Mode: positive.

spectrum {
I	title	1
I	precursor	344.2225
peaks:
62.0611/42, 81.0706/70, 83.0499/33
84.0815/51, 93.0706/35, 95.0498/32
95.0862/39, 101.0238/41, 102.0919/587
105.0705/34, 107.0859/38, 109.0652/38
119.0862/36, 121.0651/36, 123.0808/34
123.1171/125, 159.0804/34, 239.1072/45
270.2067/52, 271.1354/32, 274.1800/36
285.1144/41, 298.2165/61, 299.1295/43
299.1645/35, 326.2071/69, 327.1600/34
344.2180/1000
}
No confident match or formula. Elutes at 5.5 min.

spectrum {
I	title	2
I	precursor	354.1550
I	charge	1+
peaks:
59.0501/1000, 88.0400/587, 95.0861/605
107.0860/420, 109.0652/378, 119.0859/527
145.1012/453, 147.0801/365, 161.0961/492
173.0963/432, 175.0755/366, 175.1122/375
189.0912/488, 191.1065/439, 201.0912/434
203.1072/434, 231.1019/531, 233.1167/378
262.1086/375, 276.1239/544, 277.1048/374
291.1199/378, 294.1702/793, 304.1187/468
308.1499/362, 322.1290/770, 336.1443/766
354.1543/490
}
Ion formula C17H24NO7+; adduct and structure open. Confidence 0.97. Elutes at 5.5 min.
Annotated peaks: 59.0501 C3H7O+; 88.0400 C3H6NO2+; 95.0861 C7H11+; 107.0860 C8H11+; 109.0652 C7H9O+; 119.0859 C9H11+; 145.1012 C11H13+; 147.0801 C10H11O+; 161.0961 C11H13O+; 173.0963 C12H13O+; 175.0755 C11H11O2+; 175.1122 C12H15O+; 189.0912 C12H13O2+; 191.1065 C12H15O2+; 201.0912 C13H13O2+; 203.1072 C13H15O2+; 231.1019 C14H15O3+; 233.1167 C14H17O3+; 262.1086 C14H16NO4+ loss of C3H8O3; 276.1239 C15H18NO4+ loss of C2H6O3; 304.1187 C16H18NO5+ loss of CH6O2; 308.1499 C16H22NO5+ loss of CH2O2; 322.1290 C16H20NO6+ loss of CH4O; 336.1443 C17H22NO6+ loss of H2O; 354.1543 C17H24NO7+ (precursor)

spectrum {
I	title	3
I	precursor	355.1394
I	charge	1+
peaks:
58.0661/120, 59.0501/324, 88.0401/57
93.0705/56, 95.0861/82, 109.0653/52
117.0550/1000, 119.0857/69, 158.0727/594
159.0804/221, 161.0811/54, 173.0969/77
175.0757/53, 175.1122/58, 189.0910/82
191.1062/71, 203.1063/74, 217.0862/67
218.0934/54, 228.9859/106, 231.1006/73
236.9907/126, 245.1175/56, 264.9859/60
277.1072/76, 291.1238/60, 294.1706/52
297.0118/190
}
Ion formula C17H23O8+; adduct and structure open. This ion alone may not settle the call. Confidence 0.91. Elutes at 5.5 min.
Annotated peaks: 59.0501 C3H7O+; 93.0705 C7H9+; 95.0861 C7H11+; 109.0653 C7H9O+; 117.0550 C5H9O3+; 119.0857 C9H11+; 158.0727 C11H10O+•; 159.0804 C11H11O+; 161.0811 C7H13O4+; 173.0969 C12H13O+; 175.0757 C11H11O2+; 175.1122 C12H15O+; 189.0910 C12H13O2+; 203.1063 C13H15O2+; 217.0862 C13H13O3+; 245.1175 C15H17O3+; 277.1072 C15H17O5+ loss of C2H6O3; 291.1238 C16H19O5+ loss of CH2O2 + H2O

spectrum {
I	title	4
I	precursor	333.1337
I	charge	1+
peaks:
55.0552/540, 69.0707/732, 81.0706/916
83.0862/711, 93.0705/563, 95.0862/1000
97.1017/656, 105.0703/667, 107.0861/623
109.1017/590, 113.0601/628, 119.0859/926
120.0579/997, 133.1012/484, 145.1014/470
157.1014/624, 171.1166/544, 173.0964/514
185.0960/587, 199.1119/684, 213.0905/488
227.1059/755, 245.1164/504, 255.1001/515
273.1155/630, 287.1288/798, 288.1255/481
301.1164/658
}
Ion formula C18H21O6+; adduct and structure open. Confidence 1.00. Elutes at 5.6 min.
Annotated peaks: 55.0552 C4H7+; 69.0707 C5H9+; 81.0706 C6H9+; 83.0862 C6H11+; 93.0705 C7H9+; 95.0862 C7H11+; 97.1017 C7H13+; 105.0703 C8H9+; 107.0861 C8H11+; 109.1017 C8H13+; 113.0601 C6H9O2+; 119.0859 C9H11+; 120.0579 C8H8O+•; 145.1014 C11H13+; 157.1014 C12H13+; 171.1166 C13H15+; 173.0964 C12H13O+; 185.0960 C13H13O+; 199.1119 C14H15O+; 287.1288 C17H19O4+ loss of CH2O2

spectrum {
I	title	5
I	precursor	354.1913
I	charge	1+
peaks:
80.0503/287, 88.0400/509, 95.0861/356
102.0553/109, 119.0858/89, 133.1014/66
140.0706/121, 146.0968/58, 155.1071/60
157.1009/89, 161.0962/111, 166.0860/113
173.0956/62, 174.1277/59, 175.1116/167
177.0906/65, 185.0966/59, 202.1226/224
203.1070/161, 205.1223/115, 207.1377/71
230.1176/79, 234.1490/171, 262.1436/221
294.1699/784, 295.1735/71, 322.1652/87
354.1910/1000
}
Likely formula C18H27NO6 ([M+H]+, ion C18H28NO6+). Confidence 0.97. Elutes at 5.7 min.
Annotated peaks: 80.0503 C5H6N+; 88.0400 C3H6NO2+; 95.0861 C7H11+; 102.0553 C4H8NO2+; 119.0858 C9H11+; 140.0706 C7H10NO2+; 146.0968 C10H12N+; 155.1071 C9H15O2+; 157.1009 C12H13+; 161.0962 C11H13O+; 166.0860 C9H12NO2+; 174.1277 C12H16N+; 175.1116 C12H15O+; 185.0966 C13H13O+; 202.1226 C13H16NO+; 203.1070 C13H15O2+; 205.1223 C13H17O2+; 207.1377 C13H19O2+; 234.1490 C14H20NO2+; 262.1436 C15H20NO3+ loss of C3H8O3; 294.1699 C16H24NO4+ loss of C2H4O2; 322.1652 C17H24NO5+ loss of CH4O; 354.1910 C18H28NO6+ (precursor)
Possible structures for C18H27NO6 [M+H]+ (probability): COC(=O)CC1C(C(C)=CC=CC(C)C(=O)OC)CNC1C(=O)OC (in silico) (0.14); something else (0.86)

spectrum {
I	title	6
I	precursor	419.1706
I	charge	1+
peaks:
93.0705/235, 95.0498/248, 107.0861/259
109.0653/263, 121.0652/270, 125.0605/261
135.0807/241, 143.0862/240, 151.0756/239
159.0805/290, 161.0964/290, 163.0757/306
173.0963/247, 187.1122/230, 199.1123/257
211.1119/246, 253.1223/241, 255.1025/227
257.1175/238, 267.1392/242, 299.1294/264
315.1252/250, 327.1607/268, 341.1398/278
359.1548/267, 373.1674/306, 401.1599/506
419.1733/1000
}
Ion formula C22H27O8+; adduct and structure open. Confidence 0.99. Elutes at 5.8 min.
Annotated peaks: 93.0705 C7H9+; 95.0498 C6H7O+; 107.0861 C8H11+; 109.0653 C7H9O+; 121.0652 C8H9O+; 125.0605 C7H9O2+; 135.0807 C9H11O+; 143.0862 C11H11+; 151.0756 C9H11O2+; 159.0805 C11H11O+; 161.0964 C11H13O+; 163.0757 C10H11O2+; 173.0963 C12H13O+; 187.1122 C13H15O+; 199.1123 C14H15O+; 211.1119 C15H15O+; 253.1223 C17H17O2+; 255.1025 C16H15O3+; 257.1175 C16H17O3+; 267.1392 C18H19O2+; 299.1294 C18H19O4+; 315.1252 C18H19O5+; 327.1607 C20H23O4+ loss of C2H4O4; 341.1398 C20H21O5+ loss of C2H6O3; 373.1674 C21H25O6+ loss of CH2O2; 401.1599 C22H25O7+ loss of H2O; 419.1733 C22H27O8+ (precursor)

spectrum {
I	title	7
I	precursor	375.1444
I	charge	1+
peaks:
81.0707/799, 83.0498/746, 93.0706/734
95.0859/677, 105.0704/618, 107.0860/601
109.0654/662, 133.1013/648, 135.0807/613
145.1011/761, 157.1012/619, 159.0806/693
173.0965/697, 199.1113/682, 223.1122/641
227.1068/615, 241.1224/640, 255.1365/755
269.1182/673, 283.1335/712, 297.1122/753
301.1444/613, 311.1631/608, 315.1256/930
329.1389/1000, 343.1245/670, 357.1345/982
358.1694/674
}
Likely formula C20H22O7 ([M+H]+, ion C20H23O7+). Confidence 0.94. Elutes at 5.8 min.
Annotated peaks: 81.0707 C6H9+; 83.0498 C5H7O+; 93.0706 C7H9+; 95.0859 C7H11+; 105.0704 C8H9+; 107.0860 C8H11+; 109.0654 C7H9O+; 135.0807 C9H11O+; 145.1011 C11H13+; 157.1012 C12H13+; 159.0806 C11H11O+; 173.0965 C12H13O+; 223.1122 C16H15O+; 227.1068 C15H15O2+; 241.1224 C16H17O2+; 269.1182 C17H17O3+; 283.1335 C18H19O3+ loss of C2H4O4; 297.1122 C18H17O4+ loss of C2H6O3; 301.1444 C18H21O4+ loss of C2H2O3; 315.1256 C18H19O5+ loss of C2H4O2; 329.1389 C19H21O5+ loss of CH2O2; 357.1345 C20H21O6+ loss of H2O

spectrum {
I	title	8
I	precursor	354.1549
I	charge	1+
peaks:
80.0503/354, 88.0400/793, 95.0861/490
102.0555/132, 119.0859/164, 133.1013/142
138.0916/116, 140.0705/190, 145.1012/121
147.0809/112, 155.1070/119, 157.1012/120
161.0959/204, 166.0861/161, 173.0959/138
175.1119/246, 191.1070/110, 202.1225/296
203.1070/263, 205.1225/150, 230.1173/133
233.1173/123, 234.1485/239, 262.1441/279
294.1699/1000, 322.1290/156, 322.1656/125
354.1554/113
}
Ion formula C17H24NO7+; adduct and structure open. Confidence 0.97. Elutes at 5.9 min.
Annotated peaks: 80.0503 C5H6N+; 88.0400 C3H6NO2+; 95.0861 C7H11+; 102.0555 C4H8NO2+; 119.0859 C9H11+; 138.0916 C8H12NO+; 140.0705 C7H10NO2+; 145.1012 C11H13+; 147.0809 C10H11O+; 155.1070 C9H15O2+; 157.1012 C12H13+; 161.0959 C11H13O+; 166.0861 C9H12NO2+; 173.0959 C12H13O+; 175.1119 C12H15O+; 191.1070 C12H15O2+; 202.1225 C13H16NO+; 203.1070 C13H15O2+; 205.1225 C13H17O2+; 230.1173 C14H16NO2+; 233.1173 C14H17O3+; 234.1485 C14H20NO2+; 262.1441 C15H20NO3+ loss of C2H4O4; 322.1290 C16H20NO6+ loss of CH4O; 354.1554 C17H24NO7+ (precursor)

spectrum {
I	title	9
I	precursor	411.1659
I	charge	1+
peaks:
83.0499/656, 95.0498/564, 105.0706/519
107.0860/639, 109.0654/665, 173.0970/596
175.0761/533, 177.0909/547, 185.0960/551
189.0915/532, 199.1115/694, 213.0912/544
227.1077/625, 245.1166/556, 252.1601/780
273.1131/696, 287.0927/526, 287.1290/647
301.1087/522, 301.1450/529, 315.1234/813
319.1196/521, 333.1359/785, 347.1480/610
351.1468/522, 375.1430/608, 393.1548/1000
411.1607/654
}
Likely formula C20H26O9 ([M+H]+, ion C20H27O9+). Confidence 0.96. Elutes at 5.9 min.
Annotated peaks: 83.0499 C5H7O+; 95.0498 C6H7O+; 105.0706 C8H9+; 107.0860 C8H11+; 109.0654 C7H9O+; 173.0970 C12H13O+; 175.0761 C11H11O2+; 177.0909 C11H13O2+; 185.0960 C13H13O+; 189.0915 C12H13O2+; 199.1115 C14H15O+; 213.0912 C14H13O2+; 227.1077 C15H15O2+; 273.1131 C16H17O4+; 287.1290 C17H19O4+; 301.1087 C17H17O5+; 301.1450 C18H21O4+; 315.1234 C18H19O5+ loss of C2H8O4; 319.1196 C17H19O6+ loss of C3H8O3; 333.1359 C18H21O6+ loss of C2H6O3; 351.1468 C18H23O7+ loss of C2H4O2; 393.1548 C20H25O8+ loss of H2O

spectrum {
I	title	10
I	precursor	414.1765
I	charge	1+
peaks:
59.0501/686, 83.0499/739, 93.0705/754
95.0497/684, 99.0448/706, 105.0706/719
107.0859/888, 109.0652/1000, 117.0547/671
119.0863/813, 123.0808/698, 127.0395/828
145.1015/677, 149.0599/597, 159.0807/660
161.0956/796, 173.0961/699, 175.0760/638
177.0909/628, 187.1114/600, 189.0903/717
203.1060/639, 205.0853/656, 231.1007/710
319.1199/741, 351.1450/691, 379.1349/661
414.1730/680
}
Likely formula C19H24O9 ([M+NH4]+, ion C19H28NO9+). Confidence 0.99. Elutes at 5.9 min.
Annotated peaks: 59.0501 C3H7O+; 83.0499 C5H7O+; 93.0705 C7H9+; 95.0497 C6H7O+; 99.0448 C5H7O2+; 105.0706 C8H9+; 107.0859 C8H11+; 109.0652 C7H9O+; 117.0547 C5H9O3+; 119.0863 C9H11+; 127.0395 C6H7O3+; 145.1015 C11H13+; 149.0599 C9H9O2+; 159.0807 C11H11O+; 173.0961 C12H13O+; 175.0760 C11H11O2+; 177.0909 C11H13O2+; 187.1114 C13H15O+; 319.1199 C17H19O6+ loss of C2H9NO3; 351.1450 C18H23O7+ loss of CH5NO2; 414.1730 C19H28NO9+ (precursor)

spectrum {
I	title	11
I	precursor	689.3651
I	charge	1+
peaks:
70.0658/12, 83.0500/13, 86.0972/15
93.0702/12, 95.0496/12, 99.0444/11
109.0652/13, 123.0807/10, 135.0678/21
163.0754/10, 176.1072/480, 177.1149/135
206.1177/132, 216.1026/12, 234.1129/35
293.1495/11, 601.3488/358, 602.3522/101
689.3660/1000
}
Unknown. Elutes at 6.0 min.

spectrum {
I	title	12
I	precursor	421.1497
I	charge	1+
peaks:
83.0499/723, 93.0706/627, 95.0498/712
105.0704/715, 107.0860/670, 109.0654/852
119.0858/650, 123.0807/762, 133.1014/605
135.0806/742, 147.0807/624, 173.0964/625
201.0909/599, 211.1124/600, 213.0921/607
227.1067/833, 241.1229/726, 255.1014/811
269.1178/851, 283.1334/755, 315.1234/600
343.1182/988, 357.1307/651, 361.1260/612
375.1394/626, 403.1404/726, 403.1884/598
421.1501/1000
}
Likely formula C21H24O9 ([M+H]+, ion C21H25O9+). Confidence 0.86. Elutes at 6.0 min.
Annotated peaks: 83.0499 C5H7O+; 93.0706 C7H9+; 95.0498 C6H7O+; 105.0704 C8H9+; 107.0860 C8H11+; 109.0654 C7H9O+; 119.0858 C9H11+; 135.0806 C9H11O+; 147.0807 C10H11O+; 173.0964 C12H13O+; 201.0909 C13H13O2+; 211.1124 C15H15O+; 213.0921 C14H13O2+; 227.1067 C15H15O2+; 241.1229 C16H17O2+; 255.1014 C16H15O3+; 269.1178 C17H17O3+; 283.1334 C18H19O3+; 315.1234 C18H19O5+; 343.1182 C19H19O6+ loss of C2H6O3; 403.1404 C21H23O8+ loss of H2O; 421.1501 C21H25O9+ (precursor)

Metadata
Listed for the study as a whole: Synechococcus, environmental samples
Mass spectrometer: Q Exactive
Material: marine DOM
Method: Pos mode, MS2
Study: Dissolved organic matter and algal extract Interlab Study 2021
Repository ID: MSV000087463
